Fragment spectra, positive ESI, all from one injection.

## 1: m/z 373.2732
(133.0995 18) (147.1156 20) (151.0751 100)(C9H11O2+) (185.1313 18) (191.1072 36)(C12H15O2+) (199.1485 21)(C15H19+) (213.1662 19) (254.1994 19) (355.2625 90)(C24H35O2+) (356.2658 19).
Interpretation: The ion is C24H37O3+. Likely class: Steroids and steroid derivatives. May be an in-source fragment. Confidence 1.00. Eluted at 335 s.

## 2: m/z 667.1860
(590.1599 7) (624.1711 7) (631.1639 100)(C33H21F2N8O4+) (632.1675 55)(C33H23FN7O6+) (633.1668 14) (639.1890 8)(C32H25F2N8O5+) (649.1739 12)(C33H23F2N8O5+) (663.1536 28) (664.1559 19) (667.1851 6)(C33H25F2N8O6+ precursor).
Interpretation: C33H25F2N8O6+ fits the precursor and fragments; [M+H]+ of C33H24F2N8O6. Structure not assigned. Eluted at 538 s.

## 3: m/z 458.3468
(85.0293 22)(C4H5O2+) (109.1026 11) (144.1008 14) (147.1171 10)(C11H15+) (149.1316 11) (165.0907 16)(C10H13O2+) (315.2522 27)(C18H35O4+) (353.2676 17)(C21H37O4+) (381.2645 10)(C22H37O5+) (458.3474 100)(C25H48NO6+ precursor).
Interpretation: CAR 18:1;O2, C25H47NO6, [M+H]+; acylcarnitine by its class-specific fragments. The places of the oxygens and of any double bond are not determined. Eluted at 347 s.

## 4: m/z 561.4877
(97.1017 57)(C7H13+) (109.1016 37)(C8H13+) (133.1013 37)(C10H13+) (135.1172 38)(C10H15+) (147.1170 40)(C11H15+) (161.1322 35)(C12H17+) (165.1276 35)(C11H17O+) (245.2258 96)(C18H29+) (263.2364 100)(C18H31O+) (561.4853 68)(C36H65O4+ precursor).
Interpretation: The ion is C36H65O4+. Likely class: Fatty Acyls. Confidence 1.00. Eluted at 486 s.

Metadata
Source: Mus musculus
Instrument: impact
Method: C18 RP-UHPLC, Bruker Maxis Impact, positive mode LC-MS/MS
